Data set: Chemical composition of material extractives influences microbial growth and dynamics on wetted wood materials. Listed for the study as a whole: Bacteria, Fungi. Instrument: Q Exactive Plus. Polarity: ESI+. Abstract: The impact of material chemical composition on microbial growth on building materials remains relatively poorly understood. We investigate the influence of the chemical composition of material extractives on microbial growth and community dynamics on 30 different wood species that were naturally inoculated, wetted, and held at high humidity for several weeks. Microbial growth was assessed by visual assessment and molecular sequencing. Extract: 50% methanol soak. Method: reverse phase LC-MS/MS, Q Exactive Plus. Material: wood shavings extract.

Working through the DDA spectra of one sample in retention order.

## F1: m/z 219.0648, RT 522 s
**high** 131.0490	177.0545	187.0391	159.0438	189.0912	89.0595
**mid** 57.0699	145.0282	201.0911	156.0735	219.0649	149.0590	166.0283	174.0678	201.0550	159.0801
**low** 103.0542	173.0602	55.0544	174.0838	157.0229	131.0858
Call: Peaks explained: 177.0545 C10H9O3+, 131.0490 C9H7O+. Likely formula C12H10O4 ([M+H]+, ion C12H11O4+). (p = 0.76)

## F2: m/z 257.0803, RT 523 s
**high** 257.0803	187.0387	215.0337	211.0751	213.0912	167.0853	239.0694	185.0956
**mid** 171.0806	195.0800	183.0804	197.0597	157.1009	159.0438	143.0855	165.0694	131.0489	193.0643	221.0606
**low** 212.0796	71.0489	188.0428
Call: Fragments: 239.0694 C15H11O3+, 215.0337 C12H7O4+, 213.0912 C14H13O2+, 211.0751 C14H11O2+, 187.0387 C11H7O3+, 167.0853 C13H11+. Ion formula C15H13O4+; adduct and structure open. (p = 1.00)

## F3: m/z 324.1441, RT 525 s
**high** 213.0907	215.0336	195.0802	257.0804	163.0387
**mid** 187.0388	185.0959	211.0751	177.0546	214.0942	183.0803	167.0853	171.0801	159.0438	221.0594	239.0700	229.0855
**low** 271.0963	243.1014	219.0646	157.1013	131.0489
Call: Assigned ions: 257.0804 C15H13O4+, 213.0907 C14H13O2+, 195.0802 C14H11O+. Likely formula C16H18O6 ([M+NH4]+, ion C16H22NO6+). (p = 0.99)

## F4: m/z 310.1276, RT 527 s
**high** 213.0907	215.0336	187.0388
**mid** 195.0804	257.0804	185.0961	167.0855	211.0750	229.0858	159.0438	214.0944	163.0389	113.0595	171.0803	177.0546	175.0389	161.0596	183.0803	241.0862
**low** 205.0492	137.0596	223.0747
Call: Assigned ions: 215.0336 C12H7O4+, 213.0907 C14H13O2+, 195.0804 C14H11O+. Likely formula C15H16O6 ([M+NH4]+, ion C15H20NO6+). (p = 0.94)

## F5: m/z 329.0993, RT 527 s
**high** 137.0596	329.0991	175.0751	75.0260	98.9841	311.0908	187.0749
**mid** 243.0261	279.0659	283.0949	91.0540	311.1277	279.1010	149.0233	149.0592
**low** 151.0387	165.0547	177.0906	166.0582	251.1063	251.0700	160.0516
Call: Likely formula C16H18O6 ([M+Na]+, ion C16H18NaO6+). Another ion of the same compound would help confirm this. (p = 0.91)

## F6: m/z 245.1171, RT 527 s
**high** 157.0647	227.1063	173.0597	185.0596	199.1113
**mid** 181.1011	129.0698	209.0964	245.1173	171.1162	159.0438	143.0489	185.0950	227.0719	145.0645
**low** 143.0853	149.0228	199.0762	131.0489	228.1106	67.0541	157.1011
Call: Ion formula C15H17O3+; adduct and structure open. (p = 0.99)

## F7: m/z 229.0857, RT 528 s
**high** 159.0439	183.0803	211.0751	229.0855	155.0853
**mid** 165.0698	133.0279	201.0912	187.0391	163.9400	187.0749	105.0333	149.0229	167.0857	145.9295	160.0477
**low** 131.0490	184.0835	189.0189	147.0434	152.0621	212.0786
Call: Ion formula C14H13O3+; adduct and structure open. (p = 1.00)

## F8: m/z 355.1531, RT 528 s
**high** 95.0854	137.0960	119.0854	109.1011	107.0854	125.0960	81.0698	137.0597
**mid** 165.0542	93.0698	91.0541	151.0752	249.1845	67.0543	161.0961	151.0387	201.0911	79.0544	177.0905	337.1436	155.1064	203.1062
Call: Fragment formulas: 137.0960 C9H13O+, 125.0960 C8H13O+, 119.0854 C9H11+, 109.1011 C8H13+, 107.0854 C8H11+, 95.0854 C7H11+. Best ion formula, uncertain: C21H23O5+. (p = 0.56)

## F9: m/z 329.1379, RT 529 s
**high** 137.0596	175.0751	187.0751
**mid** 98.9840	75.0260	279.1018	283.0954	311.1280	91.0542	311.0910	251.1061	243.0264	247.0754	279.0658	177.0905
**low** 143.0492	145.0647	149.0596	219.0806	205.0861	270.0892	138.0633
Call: Main product ions: 279.1018 C18H15O3+, 187.0751 C12H11O2+, 175.0751 C11H11O2+, 137.0596 C8H9O2+. Ion formula C19H21O5+; adduct and structure open. (p = 1.00)

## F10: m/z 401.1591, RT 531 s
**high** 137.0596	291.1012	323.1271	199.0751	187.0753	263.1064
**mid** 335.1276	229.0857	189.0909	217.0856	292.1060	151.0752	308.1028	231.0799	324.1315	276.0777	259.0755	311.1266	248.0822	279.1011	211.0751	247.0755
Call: Main product ions: 323.1271 C20H19O4+, 291.1012 C19H15O3+, 137.0596 C8H9O2+. Likely formula C22H24O7 ([M+H]+, ion C22H25O7+). (p = 0.91)

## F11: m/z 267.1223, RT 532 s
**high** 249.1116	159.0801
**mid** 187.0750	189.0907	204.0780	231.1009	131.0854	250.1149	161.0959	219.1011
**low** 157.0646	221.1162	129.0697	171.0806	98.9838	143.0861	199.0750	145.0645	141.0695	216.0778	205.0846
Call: Fragment formulas: 249.1116 C14H17O4+, 189.0907 C12H13O2+, 187.0750 C12H11O2+, 159.0801 C11H11O+. Likely formula C14H18O5 ([M+H]+, ion C14H19O5+). (p = 0.94)

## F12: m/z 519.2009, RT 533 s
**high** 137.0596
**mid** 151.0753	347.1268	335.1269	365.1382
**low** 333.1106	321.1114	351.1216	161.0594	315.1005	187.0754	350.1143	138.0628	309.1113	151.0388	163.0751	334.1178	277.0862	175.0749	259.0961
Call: Fragment formulas: 347.1268 C22H19O4+, 335.1269 C21H19O4+, 151.0753 C9H11O2+, 137.0596 C8H9O2+. Ion formula C30H31O8+; adduct and structure open. (p = 0.99)
